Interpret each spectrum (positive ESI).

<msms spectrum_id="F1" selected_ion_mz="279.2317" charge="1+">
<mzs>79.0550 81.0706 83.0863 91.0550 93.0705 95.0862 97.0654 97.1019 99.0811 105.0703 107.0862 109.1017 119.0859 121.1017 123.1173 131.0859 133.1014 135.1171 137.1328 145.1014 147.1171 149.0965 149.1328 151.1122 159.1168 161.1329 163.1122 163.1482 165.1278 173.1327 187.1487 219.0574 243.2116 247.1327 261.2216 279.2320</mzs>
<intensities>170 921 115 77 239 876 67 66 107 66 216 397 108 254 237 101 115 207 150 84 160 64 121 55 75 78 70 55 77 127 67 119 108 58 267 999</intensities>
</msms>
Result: Composition C18H31O2+; not identified further. (p = 1.00). tR 8.5 min.
Peaks: 79.0550 C6H7+; 81.0706 C6H9+; 83.0863 C6H11+; 91.0550 C7H7+; 93.0705 C7H9+; 95.0862 C7H11+; 97.0654 C6H9O+; 97.1019 C7H13+; 99.0811 C6H11O+; 105.0703 C8H9+; 107.0862 C8H11+; 109.1017 C8H13+; 119.0859 C9H11+; 121.1017 C9H13+; 123.1173 C9H15+; 131.0859 C10H11+; 133.1014 C10H13+; 135.1171 C10H15+; 137.1328 C10H17+; 145.1014 C11H13+; 147.1171 C11H15+; 149.0965 C10H13O+; 149.1328 C11H17+; 151.1122 C10H15O+; 161.1329 C12H17+; 163.1122 C11H15O+; 163.1482 C12H19+; 165.1278 C11H17O+; 243.2116 C18H27+ loss of 2 H2O; 261.2216 C18H29O+ loss of H2O; 279.2320 C18H31O2+ (precursor)

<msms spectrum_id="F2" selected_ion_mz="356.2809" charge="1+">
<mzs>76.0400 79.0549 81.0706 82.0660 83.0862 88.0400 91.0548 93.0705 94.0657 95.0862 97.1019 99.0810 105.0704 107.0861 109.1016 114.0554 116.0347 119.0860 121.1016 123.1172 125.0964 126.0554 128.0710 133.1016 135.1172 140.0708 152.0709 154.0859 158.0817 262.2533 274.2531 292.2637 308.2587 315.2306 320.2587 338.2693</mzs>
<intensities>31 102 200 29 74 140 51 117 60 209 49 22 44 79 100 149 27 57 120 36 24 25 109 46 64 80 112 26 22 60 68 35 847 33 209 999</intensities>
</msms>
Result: C20H38NO4+; most likely C20H37NO4 as [M+H]+. No structure assigned. (p = 0.96). tR 8.5 min.
Peaks: 79.0549 C6H7+; 81.0706 C6H9+; 83.0862 C6H11+; 88.0400 C3H6NO2+; 91.0548 C7H7+; 93.0705 C7H9+; 94.0657 C6H8N+; 95.0862 C7H11+; 97.1019 C7H13+; 105.0704 C8H9+; 107.0861 C8H11+; 109.1016 C8H13+; 114.0554 C5H8NO2+; 119.0860 C9H11+; 121.1016 C9H13+; 128.0710 C6H10NO2+; 133.1016 C10H13+; 135.1172 C10H15+; 140.0708 C7H10NO2+; 152.0709 C8H10NO2+; 262.2533 C18H32N+ loss of C2H6O4; 274.2531 C19H32N+ loss of CH6O4; 308.2587 C19H34NO2+ loss of CH4O2; 320.2587 C20H34NO2+ loss of 2 H2O; 338.2693 C20H36NO3+ loss of H2O

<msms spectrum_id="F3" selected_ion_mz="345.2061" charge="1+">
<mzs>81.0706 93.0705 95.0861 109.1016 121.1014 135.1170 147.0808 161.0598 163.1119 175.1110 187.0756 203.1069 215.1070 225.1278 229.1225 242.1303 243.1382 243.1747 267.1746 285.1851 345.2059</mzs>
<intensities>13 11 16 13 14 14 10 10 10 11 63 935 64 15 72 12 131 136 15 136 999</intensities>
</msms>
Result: Composition C21H29O4+; not identified further. Class: Prenol lipids. (p = 1.00). tR 8.5 min.
Peaks: 187.0756 C12H11O2+; 203.1069 C13H15O2+; 215.1070 C14H15O2+; 229.1225 C15H17O2+; 243.1382 C16H19O2+; 243.1747 C17H23O+; 285.1851 C19H25O2+ loss of C2H4O2; 345.2059 C21H29O4+ (precursor)

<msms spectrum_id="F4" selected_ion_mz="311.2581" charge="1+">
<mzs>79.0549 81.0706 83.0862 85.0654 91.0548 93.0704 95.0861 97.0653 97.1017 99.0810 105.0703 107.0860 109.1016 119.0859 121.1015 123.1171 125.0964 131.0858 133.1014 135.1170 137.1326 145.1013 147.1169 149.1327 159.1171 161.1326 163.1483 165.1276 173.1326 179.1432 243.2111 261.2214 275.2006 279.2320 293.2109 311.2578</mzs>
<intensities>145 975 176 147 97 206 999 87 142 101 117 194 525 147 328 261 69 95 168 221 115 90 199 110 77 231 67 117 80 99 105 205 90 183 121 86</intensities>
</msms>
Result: Composition C19H35O3+; not identified further. (p = 1.00). tR 8.6 min.
Peaks: 79.0549 C6H7+; 81.0706 C6H9+; 83.0862 C6H11+; 85.0654 C5H9O+; 91.0548 C7H7+; 93.0704 C7H9+; 95.0861 C7H11+; 97.0653 C6H9O+; 97.1017 C7H13+; 99.0810 C6H11O+; 105.0703 C8H9+; 107.0860 C8H11+; 109.1016 C8H13+; 119.0859 C9H11+; 121.1015 C9H13+; 123.1171 C9H15+; 125.0964 C8H13O+; 131.0858 C10H11+; 133.1014 C10H13+; 135.1170 C10H15+; 137.1326 C10H17+; 145.1013 C11H13+; 147.1169 C11H15+; 149.1327 C11H17+; 159.1171 C12H15+; 161.1326 C12H17+; 163.1483 C12H19+; 165.1276 C11H17O+; 179.1432 C12H19O+; 243.2111 C18H27+ loss of CH8O3; 261.2214 C18H29O+ loss of CH6O2; 279.2320 C18H31O2+ loss of CH4O; 311.2578 C19H35O3+ (precursor)

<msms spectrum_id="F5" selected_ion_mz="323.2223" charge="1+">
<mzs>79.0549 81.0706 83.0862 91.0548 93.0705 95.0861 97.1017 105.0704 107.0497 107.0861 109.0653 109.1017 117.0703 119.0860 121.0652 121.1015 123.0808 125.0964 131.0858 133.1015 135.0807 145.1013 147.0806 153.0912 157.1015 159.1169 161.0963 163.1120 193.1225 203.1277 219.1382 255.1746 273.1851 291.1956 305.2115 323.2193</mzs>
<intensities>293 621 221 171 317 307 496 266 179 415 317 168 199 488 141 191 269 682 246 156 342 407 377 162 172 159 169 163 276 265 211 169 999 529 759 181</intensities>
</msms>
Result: Composition C19H31O4+; not identified further. (p = 1.00). tR 8.6 min.
Peaks: 79.0549 C6H7+; 81.0706 C6H9+; 83.0862 C6H11+; 91.0548 C7H7+; 93.0705 C7H9+; 95.0861 C7H11+; 97.1017 C7H13+; 105.0704 C8H9+; 107.0497 C7H7O+; 107.0861 C8H11+; 109.0653 C7H9O+; 109.1017 C8H13+; 117.0703 C9H9+; 119.0860 C9H11+; 121.0652 C8H9O+; 121.1015 C9H13+; 123.0808 C8H11O+; 125.0964 C8H13O+; 131.0858 C10H11+; 133.1015 C10H13+; 135.0807 C9H11O+; 145.1013 C11H13+; 147.0806 C10H11O+; 153.0912 C9H13O2+; 157.1015 C12H13+; 159.1169 C12H15+; 161.0963 C11H13O+; 163.1120 C11H15O+; 193.1225 C12H17O2+; 203.1277 C10H19O4+; 219.1382 C14H19O2+; 255.1746 C18H23O+ loss of CH8O3; 273.1851 C18H25O2+ loss of CH6O2; 291.1956 C18H27O3+ loss of CH4O; 305.2115 C19H29O3+ loss of H2O; 323.2193 C19H31O4+ (precursor)

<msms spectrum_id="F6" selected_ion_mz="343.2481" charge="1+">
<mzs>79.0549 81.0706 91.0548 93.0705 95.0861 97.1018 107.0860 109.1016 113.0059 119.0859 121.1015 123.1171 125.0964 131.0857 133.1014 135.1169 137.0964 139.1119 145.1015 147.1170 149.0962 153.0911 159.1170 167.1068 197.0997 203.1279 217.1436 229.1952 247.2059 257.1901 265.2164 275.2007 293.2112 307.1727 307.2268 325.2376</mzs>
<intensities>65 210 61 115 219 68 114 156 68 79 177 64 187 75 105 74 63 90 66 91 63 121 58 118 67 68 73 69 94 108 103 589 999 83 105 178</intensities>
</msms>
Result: C19H35O5+; most likely C19H34O5 as [M+H]+. No structure assigned. (p = 0.88). tR 8.6 min.
Peaks: 79.0549 C6H7+; 81.0706 C6H9+; 91.0548 C7H7+; 93.0705 C7H9+; 95.0861 C7H11+; 97.1018 C7H13+; 107.0860 C8H11+; 109.1016 C8H13+; 119.0859 C9H11+; 121.1015 C9H13+; 123.1171 C9H15+; 125.0964 C8H13O+; 131.0857 C10H11+; 133.1014 C10H13+; 135.1169 C10H15+; 137.0964 C9H13O+; 139.1119 C9H15O+; 145.1015 C11H13+; 147.1170 C11H15+; 149.0962 C10H13O+; 153.0911 C9H13O2+; 159.1170 C12H15+; 167.1068 C10H15O2+; 203.1279 C10H19O4+; 217.1436 C11H21O4+; 229.1952 C17H25+; 247.2059 C17H27O+ loss of C2H8O4; 257.1901 C18H25O+ loss of CH10O4; 265.2164 C17H29O2+ loss of C2H6O3; 275.2007 C18H27O2+ loss of CH8O3; 293.2112 C18H29O3+ loss of CH6O2; 307.2268 C19H31O3+ loss of 2 H2O; 325.2376 C19H33O4+ loss of H2O
Candidates for C19H34O5 [M+H]+, with the chance of each: 13-Hydroxy-9-methoxy-10-oxo-11-octadecenoic acid, CCCCCC(O)C=CC(=O)C(CCCCCCCC(=O)O)OC: 0.09; other: 0.91

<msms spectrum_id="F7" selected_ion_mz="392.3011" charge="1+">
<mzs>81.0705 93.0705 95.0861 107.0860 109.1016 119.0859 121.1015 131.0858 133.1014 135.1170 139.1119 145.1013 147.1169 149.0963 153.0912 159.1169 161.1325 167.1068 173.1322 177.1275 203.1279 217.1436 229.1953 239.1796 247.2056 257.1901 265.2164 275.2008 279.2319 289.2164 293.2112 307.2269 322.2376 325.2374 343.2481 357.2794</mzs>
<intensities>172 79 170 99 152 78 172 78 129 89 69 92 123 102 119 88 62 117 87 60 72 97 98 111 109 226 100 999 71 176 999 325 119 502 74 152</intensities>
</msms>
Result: C20H42NO6+; most likely C20H38O6 as [M+NH4]+. No structure assigned. Class: Fatty Acyls. (p = 0.97). tR 8.6 min.
Peaks: 81.0705 C6H9+; 93.0705 C7H9+; 95.0861 C7H11+; 107.0860 C8H11+; 109.1016 C8H13+; 119.0859 C9H11+; 121.1015 C9H13+; 131.0858 C10H11+; 133.1014 C10H13+; 135.1170 C10H15+; 139.1119 C9H15O+; 145.1013 C11H13+; 147.1169 C11H15+; 149.0963 C10H13O+; 153.0912 C9H13O2+; 159.1169 C12H15+; 161.1325 C12H17+; 167.1068 C10H15O2+; 173.1322 C13H17+; 177.1275 C12H17O+; 203.1279 C10H19O4+; 217.1436 C11H21O4+; 229.1953 C17H25+; 247.2056 C17H27O+; 265.2164 C17H29O2+; 275.2008 C18H27O2+; 279.2319 C18H31O2+; 289.2164 C19H29O2+; 293.2112 C18H29O3+ loss of C2H13NO3; 307.2269 C19H31O3+ loss of CH11NO3; 322.2376 C19H32NO3+ loss of CH10O3; 325.2374 C19H33O4+ loss of CH9NO2; 343.2481 C19H35O5+ loss of CH7NO
Candidates for C20H38O6 [M+NH4]+, with the chance of each: Dimethyl (+/-)-phloionate, COC(=O)CCCCCCCC(O)C(O)CCCCCCCC(=O)OC: 0.20; other: 0.80

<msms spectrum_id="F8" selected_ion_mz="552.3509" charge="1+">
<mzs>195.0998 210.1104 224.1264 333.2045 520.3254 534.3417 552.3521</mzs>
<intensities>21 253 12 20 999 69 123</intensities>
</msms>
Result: C28H51NNaO8+; most likely C28H51NO8 as [M+Na]+. No structure assigned. (p = 0.94). tR 8.6 min.
Peaks: 210.1104 C9H17NNaO3+; 520.3254 C27H47NNaO7+ loss of CH4O; 534.3417 C28H49NNaO7+ loss of H2O; 552.3521 C28H51NNaO8+ (precursor)

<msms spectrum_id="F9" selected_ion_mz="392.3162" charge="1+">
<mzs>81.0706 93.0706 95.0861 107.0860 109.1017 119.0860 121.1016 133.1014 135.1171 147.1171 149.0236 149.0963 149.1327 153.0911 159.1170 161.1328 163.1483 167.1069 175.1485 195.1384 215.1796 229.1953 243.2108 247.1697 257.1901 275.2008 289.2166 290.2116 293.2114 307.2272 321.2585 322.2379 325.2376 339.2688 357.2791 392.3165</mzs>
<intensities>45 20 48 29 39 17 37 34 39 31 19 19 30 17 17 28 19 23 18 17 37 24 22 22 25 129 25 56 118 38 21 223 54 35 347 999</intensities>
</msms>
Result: Tentative composition C24H42NO3+. (p = 0.82). tR 8.6 min.
Peaks: 81.0706 C6H9+; 93.0706 C7H9+; 95.0861 C7H11+; 107.0860 C8H11+; 109.1017 C8H13+; 119.0860 C9H11+; 121.1016 C9H13+; 133.1014 C10H13+; 135.1171 C10H15+; 147.1171 C11H15+; 149.0236 C8H5O3+; 149.0963 C10H13O+; 149.1327 C11H17+; 153.0911 C9H13O2+; 159.1170 C12H15+; 161.1328 C12H17+; 163.1483 C12H19+; 167.1069 C10H15O2+; 175.1485 C13H19+; 195.1384 C12H19O2+; 215.1796 C16H23+; 229.1953 C17H25+; 243.2108 C18H27+; 247.1697 C16H23O2+; 275.2008 C18H27O2+; 289.2166 C19H29O2+; 290.2116 C18H28NO2+; 293.2114 C18H29O3+ loss of C6H13N; 307.2272 C19H31O3+ loss of C5H11N; 321.2585 C24H33+ loss of H9NO3; 322.2379 C19H32NO3+ loss of C5H10; 339.2688 C24H35O+ loss of 2 H2O + NH3; 357.2791 C24H37O2+ loss of H2O + NH3; 392.3165 C24H42NO3+ (precursor)

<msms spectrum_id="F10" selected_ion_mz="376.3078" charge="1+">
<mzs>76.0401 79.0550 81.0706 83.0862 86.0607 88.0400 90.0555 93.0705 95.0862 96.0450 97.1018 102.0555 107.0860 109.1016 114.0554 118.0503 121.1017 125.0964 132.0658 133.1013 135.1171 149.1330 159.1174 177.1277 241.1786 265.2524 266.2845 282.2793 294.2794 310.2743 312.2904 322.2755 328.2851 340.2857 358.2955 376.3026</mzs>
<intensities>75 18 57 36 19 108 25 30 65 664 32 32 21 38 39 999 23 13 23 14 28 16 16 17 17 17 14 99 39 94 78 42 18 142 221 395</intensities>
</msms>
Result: C20H42NO5+; most likely C20H41NO5 as [M+H]+. No structure assigned. (p = 0.98). tR 8.7 min.
Peaks: 76.0401 C2H6NO2+; 81.0706 C6H9+; 88.0400 C3H6NO2+; 95.0862 C7H11+; 96.0450 C5H6NO+; 118.0503 C4H8NO3+; 282.2793 C18H36NO+ loss of C2H6O4; 310.2743 C19H36NO2+ loss of CH6O3; 312.2904 C19H38NO2+ loss of CH2O2 + H2O; 322.2755 C20H36NO2+ loss of 3 H2O; 340.2857 C20H38NO3+ loss of 2 H2O; 358.2955 C20H40NO4+ loss of H2O; 376.3026 C20H42NO5+ (precursor)
Candidates for C20H41NO5 [M+H]+, with the chance of each: CCCCCCCCCCCCCCC(O)C(O)C(CO)NCC(=O)O (in silico): 0.15; other: 0.85

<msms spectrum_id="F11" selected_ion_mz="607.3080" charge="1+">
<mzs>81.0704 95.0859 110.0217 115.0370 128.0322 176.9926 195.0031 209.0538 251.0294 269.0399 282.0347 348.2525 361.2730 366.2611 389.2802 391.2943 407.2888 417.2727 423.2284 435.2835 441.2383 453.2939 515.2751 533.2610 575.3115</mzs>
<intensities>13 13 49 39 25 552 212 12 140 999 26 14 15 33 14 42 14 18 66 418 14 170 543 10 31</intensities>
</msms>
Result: No annotation. tR 8.7 min.

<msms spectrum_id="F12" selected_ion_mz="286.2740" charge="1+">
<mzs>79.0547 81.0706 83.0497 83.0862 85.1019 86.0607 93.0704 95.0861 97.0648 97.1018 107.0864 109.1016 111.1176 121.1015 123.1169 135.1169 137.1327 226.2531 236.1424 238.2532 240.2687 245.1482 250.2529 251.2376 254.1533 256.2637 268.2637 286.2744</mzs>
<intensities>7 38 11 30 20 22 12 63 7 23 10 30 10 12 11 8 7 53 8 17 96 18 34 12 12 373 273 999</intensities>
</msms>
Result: Composition C17H36NO2+; not identified further. (p = 1.00). tR 8.7 min.
Peaks: 81.0706 C6H9+; 83.0862 C6H11+; 85.1019 C6H13+; 86.0607 C4H8NO+; 95.0861 C7H11+; 97.1018 C7H13+; 109.1016 C8H13+; 226.2531 C15H32N+ loss of C2H4O2; 238.2532 C16H32N+ loss of CH4O2; 240.2687 C16H34N+ loss of CH2O2; 250.2529 C17H32N+ loss of 2 H2O; 256.2637 C16H34NO+ loss of CH2O; 268.2637 C17H34NO+ loss of H2O; 286.2744 C17H36NO2+ (precursor)

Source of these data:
Organism: Mus musculus
Mass spectrometer: Q Exactive
Preparation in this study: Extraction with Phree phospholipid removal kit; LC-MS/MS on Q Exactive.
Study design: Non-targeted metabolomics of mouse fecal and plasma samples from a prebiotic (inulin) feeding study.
Extract: Phree phospholipid removal kit
Material: feces
Treatment: inulin prebiotic
Dataset: Plasma and Fecal Samples
